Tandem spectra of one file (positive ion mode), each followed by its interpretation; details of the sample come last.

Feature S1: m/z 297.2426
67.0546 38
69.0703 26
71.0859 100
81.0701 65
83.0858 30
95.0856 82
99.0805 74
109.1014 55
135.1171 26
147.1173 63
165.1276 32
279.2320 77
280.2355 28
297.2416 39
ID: Ion formula C18H33O3+; adduct and structure open. Confidence 1.00. Elutes at 5.7 min.
Peak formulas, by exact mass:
67.0546: C5H7+
69.0703: C5H9+
71.0859: C5H11+
81.0701: C6H9+
83.0858: C6H11+
95.0856: C7H11+
99.0805: C6H11O+
109.1014: C8H13+
135.1171: C10H15+
147.1173: C11H15+
165.1276: C11H17O+
279.2320: C18H31O2+ loss of H2O
297.2416: C18H33O3+ precursor

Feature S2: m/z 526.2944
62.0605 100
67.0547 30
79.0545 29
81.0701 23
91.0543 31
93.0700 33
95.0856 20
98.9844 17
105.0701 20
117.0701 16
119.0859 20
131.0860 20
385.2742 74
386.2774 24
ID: Fragments are those of a lysophosphatidylethanolamine. Mass fits LPE 22:6, C27H44NO7P, as [M+H]+. Elutes at 5.0 min.
Peak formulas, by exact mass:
62.0605: C2H8NO+
67.0547: C5H7+
79.0545: C6H7+
81.0701: C6H9+
91.0543: C7H7+
93.0700: C7H9+
95.0856: C7H11+
98.9844: H4O4P+
105.0701: C8H9+
117.0701: C9H9+
119.0859: C9H11+
131.0860: C10H11+
385.2742: C25H37O3+

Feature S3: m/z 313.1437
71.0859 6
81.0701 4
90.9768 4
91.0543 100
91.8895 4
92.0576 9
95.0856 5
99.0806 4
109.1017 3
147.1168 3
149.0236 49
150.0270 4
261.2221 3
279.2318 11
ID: [M+H]+ of C19H20O4: Benzyl butyl phthalate, CCCCOC(=O)c1ccccc1C(=O)OCc1ccccc1, or an isomer much like it. Confidence 0.90. Elutes at 5.7 min.
Peak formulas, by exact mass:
71.0859: C5H11+
91.0543: C7H7+
95.0856: C7H11+
149.0236: C8H5O3+
Chance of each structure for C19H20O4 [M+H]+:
Benzyl butyl phthalate, CCCCOC(=O)c1ccccc1C(=O)OCc1ccccc1 0.90
none of these 0.10

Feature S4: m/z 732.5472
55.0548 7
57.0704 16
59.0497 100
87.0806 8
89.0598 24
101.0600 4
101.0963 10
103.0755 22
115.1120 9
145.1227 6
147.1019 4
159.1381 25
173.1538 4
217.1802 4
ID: C36H78NO13+; most likely C36H74O13 as [M+NH4]+. No structure assigned. Confidence 0.93. Elutes at 5.2 min.
Peak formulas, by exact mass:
55.0548: C4H7+
57.0704: C4H9+
59.0497: C3H7O+
87.0806: C5H11O+
89.0598: C4H9O2+
101.0600: C5H9O2+
101.0963: C6H13O+
103.0755: C5H11O2+
115.1120: C7H15O+
145.1227: C8H17O2+
147.1019: C7H15O3+
159.1381: C9H19O2+
173.1538: C10H21O2+
217.1802: C12H25O3+

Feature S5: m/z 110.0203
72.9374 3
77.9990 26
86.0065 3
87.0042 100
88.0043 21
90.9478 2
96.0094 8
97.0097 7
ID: No confident match or formula. Elutes at 5.0 min.

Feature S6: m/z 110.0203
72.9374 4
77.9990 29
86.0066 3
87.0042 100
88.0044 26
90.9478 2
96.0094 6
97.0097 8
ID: Not annotated. Elutes at 5.4 min.

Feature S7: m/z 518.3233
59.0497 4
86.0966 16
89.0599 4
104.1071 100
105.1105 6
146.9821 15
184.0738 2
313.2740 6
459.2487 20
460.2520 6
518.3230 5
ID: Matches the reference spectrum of LPC 16:0: C24H50NO7P, ion [M+Na]+. Elutes at 5.2 min.
Peak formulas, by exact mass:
86.0966: C5H12N+
104.1071: C5H14NO+
146.9821: C2H5NaO4P+
313.2740: C19H37O3+
459.2487: C21H41NaO7P+ loss of C3H9N
518.3230: C24H50NNaO7P+ precursor

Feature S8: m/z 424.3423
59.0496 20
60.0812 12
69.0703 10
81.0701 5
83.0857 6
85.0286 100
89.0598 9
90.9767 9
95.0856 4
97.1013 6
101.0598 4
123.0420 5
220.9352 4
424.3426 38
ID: Ion formula C25H46NO4+; adduct and structure open. Confidence 0.99. Elutes at 5.5 min.
Peak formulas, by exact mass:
59.0496: C3H7O+
60.0812: C3H10N+
69.0703: C5H9+
81.0701: C6H9+
83.0857: C6H11+
85.0286: C4H5O2+
95.0856: C7H11+
97.1013: C7H13+
101.0598: C5H9O2+
424.3426: C25H46NO4+ precursor

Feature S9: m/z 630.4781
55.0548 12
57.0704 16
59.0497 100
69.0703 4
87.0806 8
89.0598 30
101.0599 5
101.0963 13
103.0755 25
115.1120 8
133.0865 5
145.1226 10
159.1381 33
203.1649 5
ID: C31H68NO11+; most likely C31H64O11 as [M+NH4]+. No structure assigned. Confidence 0.96. Elutes at 5.1 min.
Peak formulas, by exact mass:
55.0548: C4H7+
57.0704: C4H9+
59.0497: C3H7O+
69.0703: C5H9+
87.0806: C5H11O+
89.0598: C4H9O2+
101.0599: C5H9O2+
101.0963: C6H13O+
103.0755: C5H11O2+
115.1120: C7H15O+
133.0865: C6H13O3+
145.1226: C8H17O2+
159.1381: C9H19O2+
203.1649: C11H23O3+

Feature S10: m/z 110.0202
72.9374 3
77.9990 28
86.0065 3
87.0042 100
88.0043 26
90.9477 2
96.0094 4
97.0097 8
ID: Not annotated. Elutes at 5.6 min.

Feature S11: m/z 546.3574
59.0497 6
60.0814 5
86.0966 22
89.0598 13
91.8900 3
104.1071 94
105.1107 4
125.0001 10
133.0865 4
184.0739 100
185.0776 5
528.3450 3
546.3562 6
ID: Level 3: LPC 20:3 | C28H52NO7P | [M+H]+. Elutes at 5.2 min.
Peak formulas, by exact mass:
59.0497: C3H7O+
60.0814: C3H10N+
86.0966: C5H12N+
104.1071: C5H14NO+
125.0001: C2H6O4P+
184.0739: C5H15NO4P+
546.3562: C28H53NO7P+ precursor

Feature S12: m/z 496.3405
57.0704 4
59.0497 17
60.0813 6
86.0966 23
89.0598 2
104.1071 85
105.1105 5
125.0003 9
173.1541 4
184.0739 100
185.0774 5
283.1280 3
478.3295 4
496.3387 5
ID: Fragments are those of a lysophosphatidylcholine. Mass fits LPC 16:0, C24H50NO7P, as [M+H]+. Elutes at 5.3 min.
Peak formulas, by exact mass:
59.0497: C3H7O+
60.0813: C3H10N+
86.0966: C5H12N+
104.1071: C5H14NO+
125.0003: C2H6O4P+
184.0739: C5H15NO4P+
496.3387: C24H51NO7P+ precursor

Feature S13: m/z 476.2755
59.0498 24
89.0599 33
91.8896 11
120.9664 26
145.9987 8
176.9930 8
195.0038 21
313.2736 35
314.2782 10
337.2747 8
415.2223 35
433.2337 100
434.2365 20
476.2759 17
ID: Level 3: C21H44NO7P | [M+Na]+ | LPE 16:0 or isomer. Elutes at 5.2 min.
Peak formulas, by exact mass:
145.9987: C2H6NNaO3P+
176.9930: C3H7NaO5P+
195.0038: C3H9NaO6P+
313.2736: C19H37O3+
415.2223: C19H37NaO6P+ loss of C2H7NO
433.2337: C19H39NaO7P+ loss of C2H5N
476.2759: C21H44NNaO7P+ precursor

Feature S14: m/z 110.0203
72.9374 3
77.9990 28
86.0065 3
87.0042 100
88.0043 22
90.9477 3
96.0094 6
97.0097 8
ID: No annotation. Elutes at 5.2 min.

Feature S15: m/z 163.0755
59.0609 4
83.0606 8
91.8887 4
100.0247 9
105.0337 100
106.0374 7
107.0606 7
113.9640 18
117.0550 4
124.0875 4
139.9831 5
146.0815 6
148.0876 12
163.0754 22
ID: Ion formula C10H11O2+; adduct and structure open. Confidence 0.99. Elutes at 5.6 min.
Peak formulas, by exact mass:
105.0337: C7H5O+ loss of C3H6O
163.0754: C10H11O2+ precursor
Chance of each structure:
Benzoylacetone, CC(=O)CC(=O)c1ccccc1 as [M+H]+ 0.41
Allyl benzoate, C=CCOC(=O)c1ccccc1 as [M+H]+ 0.06
3-hydroxypropyl benzoate, O=C(OCCCO)c1ccccc1 as [M+H-H2O]+ 0.03
none of these 0.50

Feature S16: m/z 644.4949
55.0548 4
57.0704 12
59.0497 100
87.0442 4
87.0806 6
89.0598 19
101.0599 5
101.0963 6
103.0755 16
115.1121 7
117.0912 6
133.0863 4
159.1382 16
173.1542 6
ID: C32H70NO11+; most likely C32H66O11 as [M+NH4]+. No structure assigned. Confidence 0.91. Elutes at 5.4 min.
Peak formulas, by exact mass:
55.0548: C4H7+
57.0704: C4H9+
59.0497: C3H7O+
87.0442: C4H7O2+
87.0806: C5H11O+
89.0598: C4H9O2+
101.0599: C5H9O2+
101.0963: C6H13O+
103.0755: C5H11O2+
115.1121: C7H15O+
117.0912: C6H13O2+
133.0863: C6H13O3+
159.1382: C9H19O2+
173.1542: C10H21O2+

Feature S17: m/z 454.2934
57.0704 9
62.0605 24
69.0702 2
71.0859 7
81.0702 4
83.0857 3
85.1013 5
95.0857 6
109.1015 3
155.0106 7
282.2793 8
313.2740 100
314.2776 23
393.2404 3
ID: [M+H]+ of LPE 16:0, C21H44NO7P (rule-based lipid annotation). Branching and the place of the chain on the backbone are not determined. Elutes at 5.2 min.
Peak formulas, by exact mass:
57.0704: C4H9+
62.0605: C2H8NO+
71.0859: C5H11+
85.1013: C6H13+
95.0857: C7H11+
155.0106: C3H8O5P+
282.2793: C18H36NO+
313.2740: C19H37O3+

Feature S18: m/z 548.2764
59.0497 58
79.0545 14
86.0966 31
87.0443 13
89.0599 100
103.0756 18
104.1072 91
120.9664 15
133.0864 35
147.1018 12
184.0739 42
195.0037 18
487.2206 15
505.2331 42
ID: Ion formula C27H44NNaO7P+; adduct and structure open. This ion alone may not settle the call. Confidence 0.94. Elutes at 5.0 min.
Peak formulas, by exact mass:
59.0497: C3H7O+
79.0545: C6H7+
86.0966: C5H12N+
87.0443: C4H7O2+
103.0756: C5H11O2+
104.1072: C5H14NO+
147.1018: C7H15O3+
195.0037: C3H9NaO6P+
505.2331: C25H39NaO7P+ loss of C2H5N

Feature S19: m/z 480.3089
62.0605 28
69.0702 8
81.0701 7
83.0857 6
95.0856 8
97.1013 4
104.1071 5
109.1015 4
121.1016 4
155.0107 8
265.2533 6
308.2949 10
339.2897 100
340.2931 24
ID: [M+H]+ of LPE 18:1, C23H46NO7P (rule-based lipid annotation). Elutes at 5.3 min.
Peak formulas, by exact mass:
62.0605: C2H8NO+
69.0702: C5H9+
81.0701: C6H9+
83.0857: C6H11+
95.0856: C7H11+
97.1013: C7H13+
155.0107: C3H8O5P+
265.2533: C18H33O+
308.2949: C20H38NO+
339.2897: C21H39O3+

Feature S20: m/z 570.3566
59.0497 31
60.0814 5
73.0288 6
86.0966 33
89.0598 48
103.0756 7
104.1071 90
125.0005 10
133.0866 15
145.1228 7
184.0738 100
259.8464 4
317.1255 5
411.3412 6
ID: Fragments are those of a lysophosphatidylcholine. Mass fits LPC 22:5, C30H52NO7P, as [M+H]+. The chain is known only by its carbons and double bonds. Elutes at 5.2 min.
Peak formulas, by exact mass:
59.0497: C3H7O+
60.0814: C3H10N+
73.0288: C3H5O2+
86.0966: C5H12N+
103.0756: C5H11O2+
104.1071: C5H14NO+
125.0005: C2H6O4P+
145.1228: C8H17O2+
184.0738: C5H15NO4P+

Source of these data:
Species: Homo sapiens
Instrument: Q Exactive
Study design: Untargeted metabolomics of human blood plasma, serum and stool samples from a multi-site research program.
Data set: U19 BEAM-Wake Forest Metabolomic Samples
